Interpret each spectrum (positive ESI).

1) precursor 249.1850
Dominant: 249.1849 [C16H25O2+ (precursor)]. Major: 213.1637 [C16H21+ (loss of 2 H2O)], 231.1743 [C16H23O+ (loss of H2O)]. Minor: 81.0700 [C6H9+], 95.0855 [C7H11+], 107.0855 [C8H11+], 109.1011 [C8H13+], 121.1011 [C9H13+], 133.1011 [C10H13+], 147.1168 [C11H15+], 161.1325 [C12H17+ (loss of C4H8O2)], 163.1481 [C12H19+ (loss of C4H6O2)], 165.1274 [C11H17O+ (loss of C5H8O)], 171.1168 [C13H15+ (loss of C3H10O2)], 173.1325 [C13H17+ (loss of C3H8O2)], 177.1637 [C13H21+ (loss of C3H4O2)], 189.1637 [C14H21+ (loss of C2H4O2)], 203.1794 [C15H23+ (loss of CH2O2)], 207.1743 [C14H23O+ (loss of C2H2O)], 221.1900 [C15H25O+ (loss of CO)]. Trace: 93.0699 [C7H9+], 119.0855 [C9H11+], 123.1167 [C9H15+], 135.1167 [C10H15+], 145.1012 [C11H13+], 149.1325 [C11H17+], 157.1012, 198.1402.
Result: Ion formula C16H25O2+; adduct and structure open. Estimated probability 1.00. tR 10.0 min.

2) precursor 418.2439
Dominant: 129.0547 [C6H9O3+], 201.1122 [C10H17O4+]. Major: 101.0598 [C5H9O2+], 111.0441 [C6H7O2+], 147.0652 [C6H11O4+], 183.1017 [C10H15O3+], 401.2173 [C20H33O8+ (loss of NH3)]. Minor: 83.0493 [C5H7O+], 217.1226 [C14H17O2+], 249.1487, 255.1591 [C14H23O4+], 277.1436, 329.1598 [C16H25O7+ (loss of C4H11NO)]. Trace: 95.0856, 107.0856, 165.0912, 189.1273, 281.1749, 309.1700, 311.1493, 341.1960 [C18H29O6+ (loss of C2H7NO2)], 369.1907.
Result: Ion formula C20H36NO8+; adduct and structure open. Estimated probability 1.00. tR 10.0 min.

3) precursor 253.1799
Dominant: 197.1172 [C11H17O3+ (loss of C4H8)]. Major: 141.0546 [C7H9O3+]. Minor: 97.0284 [C5H5O2+], 123.0440 [C7H7O2+], 179.1066 [C11H15O2+ (loss of C4H10O)], 253.1804 [C15H25O3+ (precursor)]. Trace: 95.0491, 99.0440, 137.0962, 151.1117.
Result: Ion C15H25O3+, likely [M+H]+ of C15H24O3; structure open. Estimated probability 0.94. tR 10.0 min.
Candidates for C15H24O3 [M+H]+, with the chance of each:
- 5,7-ditert-butyl-8-oxabicyclo[3.2.1]octane-3,6-dione, CC(C)(C)C1C(=O)C2(C(C)(C)C)CC(=O)CC1O2 9%
- CC(C)(C)CC(=O)C=CC=CC(=O)OC(C)(C)C (in silico) 4%
- other 87%

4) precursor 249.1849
Dominant: 249.1849 [C16H25O2+ (precursor)]. Major: 133.1012 [C10H13+], 147.1169 [C11H15+], 163.1482 [C12H19+ (loss of C4H6O2)], 189.1638 [C14H21+ (loss of C2H4O2)], 203.1796 [C15H23+ (loss of CH2O2)], 213.1638 [C16H21+ (loss of 2 H2O)], 231.1745 [C16H23O+ (loss of H2O)]. Minor: 81.0701 [C6H9+], 93.0699 [C7H9+], 95.0856 [C7H11+], 105.0699 [C8H9+], 107.0856 [C8H11+], 109.1012 [C8H13+], 119.0856 [C9H11+], 121.1012 [C9H13+], 123.1168 [C9H15+], 135.1168 [C10H15+], 149.1326 [C11H17+], 161.1326 [C12H17+ (loss of C4H8O2)], 165.1275 [C11H17O+ (loss of C5H8O)], 171.1169 [C13H15+ (loss of C3H10O2)], 173.1326 [C13H17+ (loss of C3H8O2)], 177.1638 [C13H21+ (loss of C3H4O2)], 207.1743 [C14H23O+ (loss of C2H2O)], 221.1902 [C15H25O+ (loss of CO)]. Trace: 145.1012 [C11H13+], 189.1279 [C13H17O+ (loss of C3H8O)].
Result: Ion formula C16H25O2+; adduct and structure open. Estimated probability 1.00. tR 10.1 min.

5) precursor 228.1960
Dominant: 139.1118 [C9H15O+ (loss of C4H11NO)], 156.1384 [C9H18NO+ (loss of C4H8O)]. Major: 81.0701 [C6H9+], 93.0700 [C7H9+], 97.0649 [C6H9O+], 97.1013 [C7H13+], 100.0757 [C5H10NO+], 121.1012 [C9H13+]. Minor: 79.0544 [C6H7+], 83.0493 [C5H7O+], 86.0602 [C4H8NO+], 95.0856 [C7H11+], 111.1169 [C8H15+], 114.0915 [C6H12NO+], 114.1278 [C7H16N+]. Trace: 109.1013, 138.1277, 175.1482.
Result: Ion formula C13H26NO2+; adduct and structure open. Estimated probability 1.00. tR 10.1 min.

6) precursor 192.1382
Dominant: 119.0491 [C8H7O+ (loss of C4H11N)], 192.1380 [C12H18NO+ (precursor)]. Minor: 100.0756 [C5H10NO+ (loss of C7H8)]. Trace: 91.0542, 109.0647, 163.0450.
Result: Ion formula C12H18NO+; adduct and structure open. Likely class: Benzene and substituted derivatives. Estimated probability 1.00. tR 10.1 min.

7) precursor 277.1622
Dominant: 277.1620 [C17H25OS+ (precursor)]. Major: 189.0733 [C12H13S+ (loss of C5H12O)], 203.0889 [C13H15S+ (loss of C4H10O)]. Minor: 157.0497, 161.0421 [C10H9S+], 163.0577 [C10H11S+], 175.0577 [C11H11S+], 177.0734 [C11H13S+], 217.1047 [C14H17S+ (loss of C3H8O)]. Trace: 81.0701 [C6H9+], 83.0857 [C6H11+], 95.0855 [C7H11+], 97.1012 [C7H13+], 107.0856 [C8H11+], 135.0264 [C8H7S+], 147.0265 [C9H7S+], 147.0474, 149.0421 [C9H9S+], 151.0577 [C9H11S+], 165.0579, 165.0733 [C10H13S+], 191.0890 [C12H15S+ (loss of C5H10O)], 226.1716, 231.1201 [C15H19S+ (loss of C2H6O)], 259.1508 [C17H23S+ (loss of H2O)], 259.1703, 259.2058, 260.1596.
Result: Ion formula C17H25OS+; adduct and structure open. Estimated probability 0.91. tR 10.2 min.

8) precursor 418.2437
Dominant: 129.0547 [C6H9O3+], 201.1122 [C10H17O4+]. Major: 101.0598 [C5H9O2+], 111.0441 [C6H7O2+], 147.0652 [C6H11O4+], 183.1017 [C10H15O3+], 401.2174 [C20H33O8+ (loss of NH3)]. Minor: 83.0492 [C5H7O+], 255.1591 [C14H23O4+], 329.1597 [C16H25O7+ (loss of C4H11NO)]. Trace: 81.0701, 95.0855, 107.0857, 109.1013, 311.1492, 383.2082.
Result: Ion formula C20H36NO8+; adduct and structure open. Estimated probability 1.00. tR 10.2 min.

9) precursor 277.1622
Dominant: 277.1615 [C17H25OS+ (precursor)]. Major: 161.0421 [C10H9S+], 175.0577 [C11H11S+], 189.0733 [C12H13S+ (loss of C5H12O)], 203.0890 [C13H15S+ (loss of C4H10O)]. Minor: 157.0497, 163.0577 [C10H11S+], 217.1047 [C14H17S+ (loss of C3H8O)]. Trace: 81.0701 [C6H9+], 83.0857 [C6H11+], 95.0856 [C7H11+], 97.1012 [C7H13+], 107.0856 [C8H11+], 109.1013 [C8H13+], 119.0856 [C9H11+], 121.1012 [C9H13+], 129.0182, 133.0496, 133.1013 [C10H13+], 147.0263 [C9H7S+], 149.0421 [C9H9S+], 151.0576 [C9H11S+], 177.0735 [C11H13S+], 221.1171, 231.1201 [C15H19S+ (loss of C2H6O)], 235.1691, 259.1481, 259.2057.
Result: Ion formula C17H25OS+; adduct and structure open. Estimated probability 0.91. tR 10.3 min.

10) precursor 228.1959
Dominant: 95.0855 [C7H11+], 109.1011 [C8H13+], 175.1481 [C13H19+ (loss of 2 H2O + NH3)]. Major: 81.0700 [C6H9+], 83.0856 [C6H11+], 97.1011 [C7H13+], 119.0855 [C9H11+], 133.1011 [C10H13+ (loss of C3H13NO2)], 193.1586 [C13H21O+ (loss of H2O + NH3)]. Minor: 79.0543 [C6H7+], 85.0648 [C5H9O+], 91.0542 [C7H7+], 93.0699 [C7H9+], 97.0648 [C6H9O+], 105.0698 [C8H9+], 107.0855 [C8H11+], 111.0803 [C7H11O+], 121.1011 [C9H13+], 123.1167 [C9H15+], 135.1166 [C10H15+ (loss of C3H11NO2)], 137.0960, 147.1167 [C11H15+ (loss of C2H11NO2)], 149.1324 [C11H17+ (loss of C2H9NO2)], 151.1480 [C11H19+ (loss of C2H7NO2)], 211.1691 [C13H23O2+ (loss of NH3)], 228.1955 [C13H26NO2+ (precursor)]. Trace: 111.1167 [C8H15+], 123.0803 [C8H11O+].
Result: Ion formula C13H26NO2+; adduct and structure open. Likely class: Fatty Acyls. Estimated probability 1.00. tR 10.3 min.

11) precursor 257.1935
Dominant: 257.1934 [C15H29OS+ (precursor)]. Minor: 77.0059 [C2H5OS+], 81.0701 [C6H9+], 83.0857 [C6H11+], 95.0856 [C7H11+], 97.1012 [C7H13+], 109.1013 [C8H13+], 111.1169 [C8H15+], 123.1169 [C9H15+]. Trace: 79.0544 [C6H7+], 87.0264 [C4H7S+], 91.0213 [C3H7OS+], 93.0700 [C7H9+], 105.0370 [C4H9OS+], 107.0856 [C8H11+], 115.0577 [C6H11S+], 119.0526 [C5H11OS+], 121.1013 [C9H13+], 125.1325 [C9H17+], 129.0734 [C7H13S+], 133.0682 [C6H13OS+], 135.1169 [C10H15+], 137.1326 [C10H17+], 147.0839 [C7H15OS+], 149.1326 [C11H17+], 151.1483 [C11H19+], 161.0996 [C8H17OS+ (loss of C7H12)], 207.2109 [C15H27+ (loss of H2OS)].
Result: Ion formula C15H29OS+; adduct and structure open. Estimated probability 0.95. tR 10.3 min.

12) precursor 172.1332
Dominant: 109.1012 [C8H13+ (loss of CH5NO2)]. Minor: 81.0700 [C6H9+ (loss of C3H9NO2)], 95.0855 [C7H11+ (loss of C2H7NO2)], 119.0855 [C9H11+ (loss of 2 H2O + NH3)], 137.0961 [C9H13O+ (loss of H2O + NH3)], 155.1066 [C9H15O2+ (loss of NH3)]. Trace: 83.0856 [C6H11+ (loss of C3H7NO2)], 85.0649, 91.0542, 93.0699, 111.0804 [C7H11O+ (loss of C2H7NO)], 172.1331 [C9H18NO2+ (precursor)].
Result: Ion formula C9H18NO2+; adduct and structure open. Estimated probability 1.00. tR 10.4 min.

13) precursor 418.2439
Dominant: 129.0546 [C6H9O3+], 201.1121 [C10H17O4+]. Major: 101.0597 [C5H9O2+], 111.0441 [C6H7O2+], 147.0652 [C6H11O4+], 183.1016 [C10H15O3+], 401.2172 [C20H33O8+ (loss of NH3)]. Minor: 83.0492 [C5H7O+], 135.1168 [C10H15+], 255.1592 [C14H23O4+], 329.1595 [C16H25O7+ (loss of C4H11NO)]. Trace: 81.0700, 85.0649, 87.0441 [C4H7O2+], 93.0699, 95.0856 [C7H11+], 107.0855 [C8H11+], 109.1013, 119.0855, 121.1012, 167.1067 [C10H15O2+], 311.1488.
Result: Ion formula C20H36NO8+; adduct and structure open. Estimated probability 1.00. tR 10.4 min.

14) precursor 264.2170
Dominant: 103.0390 [C4H7O3+], 117.0546 [C5H9O3+], 135.0652 [C5H11O4+]. Trace: 75.0443, 247.1905.
Result: Ion C13H30NO4+, likely [M+NH4]+ of C13H26O4; structure open. Estimated probability 0.94. tR 10.5 min.

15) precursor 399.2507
Dominant: 199.0731 [C6H16O5P+]. Major: 83.0857 [C6H11+], 101.0962 [C6H13O+ (piece *CCOCCCC)], 299.1620 [C12H28O6P+ (piece *OP(=O)(OCCOCCCC)OCCOCCCC)]. Minor: 98.9843 [H4O4P+], 124.9999 [C2H6O4P+], 143.0105 [C2H8O5P+], 399.2510 [C18H40O7P+ (precursor)]. Trace: 225.0887 [C8H18O5P+], 243.0995 [C8H20O6P+].
Result: C18H39O7P, seen as [M+H]+. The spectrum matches Tri(butoxyethyl)phosphate, C(CCC)OCCOP(=O)(OCCOCCCC)OCCOCCCC (MSI level 2). Class: Organic acids and derivatives / Organic phosphoric acids and derivatives. tR 10.5 min.

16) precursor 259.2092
Dominant: 259.2091 [C15H31OS+ (precursor)]. Minor: 77.0058 [C2H5OS+], 83.0857 [C6H11+], 97.1012 [C7H13+]. Trace: 81.0701 [C6H9+], 85.1013 [C6H13+], 87.0264 [C4H7S+], 91.0212 [C3H7OS+], 95.0856 [C7H11+], 101.0420 [C5H9S+], 101.0597, 105.0369 [C4H9OS+], 109.1012 [C8H13+], 111.0441, 111.1168 [C8H15+], 115.0576 [C6H11S+], 119.0526 [C5H11OS+], 123.1168 [C9H15+], 129.0546, 129.0732 [C7H13S+], 133.0682 [C6H13OS+], 143.0887 [C8H15S+], 147.0652, 147.0838 [C7H15OS+], 161.0994 [C8H17OS+ (loss of C7H14)], 175.1149 [C9H19OS+ (loss of C6H12)], 185.1172, 189.1305 [C10H21OS+ (loss of C5H10)].
Result: Ion C15H31OS+, likely [M+H]+ of C15H30OS; structure open. Estimated probability 0.91. tR 10.6 min.

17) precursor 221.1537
Dominant: 221.1538 [C14H21O2+ (precursor)]. Major: 153.0911 [C9H13O2+ (loss of C5H8)], 165.0911 [C10H13O2+ (loss of C4H8)], 193.1587 [C13H21O+ (loss of CO)]. Minor: 107.0855 [C8H11+], 119.0856 [C9H11+], 147.0805 [C10H11O+ (loss of C4H10O)], 179.1431 [C12H19O+ (loss of C2H2O)], 185.1326 [C14H17+ (loss of 2 H2O)], 203.1432 [C14H19O+ (loss of H2O)]. Trace: 93.0699 [C7H9+], 95.0856 [C7H11+], 105.0698, 109.1012 [C8H13+], 121.0648, 121.1012 [C9H13+], 123.0805 [C8H11O+ (loss of C6H10O)], 133.1012 [C10H13+ (loss of C4H8O2)], 135.0805 [C9H11O+ (loss of C5H10O)], 135.1168 [C10H15+ (loss of C4H6O2)], 137.0961 [C9H13O+ (loss of C5H8O)], 137.1325 [C10H17+ (loss of C4H4O2)], 157.1013, 161.1326 [C12H17+ (loss of C2H4O2)], 163.1118 [C11H15O+ (loss of C3H6O)], 170.1091, 178.1352, 188.1197.
Result: Ion formula C14H21O2+; adduct and structure open. Estimated probability 1.00. tR 10.6 min.

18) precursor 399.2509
Dominant: 199.0731 [C6H16O5P+]. Major: 83.0857 [C6H11+], 101.0962 [C6H13O+ (piece *CCOCCCC)], 299.1620 [C12H28O6P+ (piece *OP(=O)(OCCOCCCC)OCCOCCCC)]. Minor: 98.9842 [H4O4P+], 124.9999 [C2H6O4P+], 143.0105 [C2H8O5P+], 399.2503 [C18H40O7P+ (precursor)]. Trace: 225.0884 [C8H18O5P+], 243.0992 [C8H20O6P+].
Result: Tri(butoxyethyl)phosphate, C18H39O7P, [M+H]+, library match (level 2). SMILES CCCCOCCOP(=O)(OCCOCCCC)OCCOCCCC. Belongs to Organic acids and derivatives > Organic phosphoric acids and derivatives. tR 10.6 min.

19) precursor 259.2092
Dominant: 259.2092 [C15H31OS+ (precursor)]. Minor: 77.0058 [C2H5OS+], 83.0857 [C6H11+], 87.0264 [C4H7S+], 97.1012 [C7H13+]. Trace: 81.0701 [C6H9+], 85.1013 [C6H13+], 91.0213 [C3H7OS+], 95.0856 [C7H11+], 101.0420 [C5H9S+], 101.0598, 105.0369 [C4H9OS+], 109.1012 [C8H13+], 111.1169 [C8H15+], 115.0577 [C6H11S+], 119.0526 [C5H11OS+], 123.1168 [C9H15+], 129.0547, 129.0733 [C7H13S+], 133.0682 [C6H13OS+], 143.0886 [C8H15S+], 147.0837 [C7H15OS+], 157.1043 [C9H17S+], 161.0995 [C8H17OS+ (loss of C7H14)], 171.1199 [C10H19S+ (loss of C5H12O)], 175.1151 [C9H19OS+ (loss of C6H12)], 189.1304 [C10H21OS+ (loss of C5H10)], 241.1982 [C15H29S+ (loss of H2O)].
Result: Ion C15H31OS+, likely [M+H]+ of C15H30OS; structure open. Estimated probability 0.92. tR 10.7 min.

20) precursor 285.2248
Dominant: 285.2247 [C17H33OS+ (precursor)]. Minor: 81.0701 [C6H9+], 83.0857 [C6H11+], 95.0856 [C7H11+], 97.1013 [C7H13+], 109.1013 [C8H13+], 123.1169 [C9H15+]. Trace: 77.0058 [C2H5OS+], 85.1013 [C6H13+], 87.0264 [C4H7S+], 91.0213 [C3H7OS+], 93.0699 [C7H9+], 105.0369 [C4H9OS+], 107.0857 [C8H11+], 111.1169 [C8H15+], 119.0527 [C5H11OS+], 121.1012 [C9H13+], 125.1325 [C9H17+], 133.0683 [C6H13OS+], 135.1169 [C10H15+], 137.1326 [C10H17+], 147.0839 [C7H15OS+], 151.1482 [C11H19+], 161.0996 [C8H17OS+], 165.1640 [C12H21+], 175.1151 [C9H19OS+], 179.1796 [C13H23+], 235.2424 [C17H31+ (loss of H2OS)].
Result: Ion C17H33OS+, likely [M+H]+ of C17H32OS; structure open. Estimated probability 0.91. tR 10.9 min.

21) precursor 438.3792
Dominant: 89.0598, 133.0860, 239.1486 [C10H23O6+]. Major: 85.1013 [C6H13+], 421.3530 [C23H49O6+ (loss of NH3)]. Minor: 87.0442 [C4H7O2+], 103.0391 [C4H7O3+], 103.0754 [C5H11O2+], 151.0966 [C6H15O4+], 177.1123, 195.1228 [C8H19O5+]. Trace: 83.0857, 95.0491, 97.1012, 99.1169, 107.0704, 111.1169, 113.0597, 113.1325, 117.0546, 121.0860, 207.1225, 221.1557.
Result: Ion C23H52NO6+, likely [M+NH4]+ of C23H48O6; structure open. Likely class: Organooxygen compounds. Estimated probability 0.97. tR 10.9 min.
Candidates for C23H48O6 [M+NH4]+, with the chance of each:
- 2-[2-[2-[2-(2-tridecoxyethoxy)ethoxy]ethoxy]ethoxy]ethanol, CCCCCCCCCCCCCOCCOCCOCCOCCOCCO 30%
- other 70%

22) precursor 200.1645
Dominant: 200.1647 [C11H22NO2+ (precursor)]. Major: 109.1013 [C8H13+ (loss of C3H9NO2)]. Minor: 81.0701 [C6H9+], 88.0759, 95.0856 [C7H11+], 102.0915, 155.1069 [C9H15O2+ (loss of C2H7N)], 159.0668, 160.0746, 173.1175. Trace: 83.0858 [C6H11+], 85.0651 [C5H9O+], 91.0542 [C7H7+], 93.0700 [C7H9+], 109.0396, 111.0807 [C7H11O+ (loss of C4H11NO)], 112.1203, 116.1072, 118.0402, 119.0855 [C9H11+ (loss of C2H11NO2)], 123.1170 [C9H15+ (loss of C2H7NO2)], 132.0556, 133.0636, 136.0507, 137.0958 [C9H13O+ (loss of C2H9NO)], 147.1170 [C11H15+ (loss of 2 H2O + NH3)], 165.1274 [C11H17O+ (loss of H2O + NH3)], 183.1378 [C11H19O2+ (loss of NH3)].
Result: Ion formula C11H22NO2+; adduct and structure open. Estimated probability 1.00. tR 11.0 min.

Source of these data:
Source given for the study: environmental samples
MS platform: Q Exactive
Study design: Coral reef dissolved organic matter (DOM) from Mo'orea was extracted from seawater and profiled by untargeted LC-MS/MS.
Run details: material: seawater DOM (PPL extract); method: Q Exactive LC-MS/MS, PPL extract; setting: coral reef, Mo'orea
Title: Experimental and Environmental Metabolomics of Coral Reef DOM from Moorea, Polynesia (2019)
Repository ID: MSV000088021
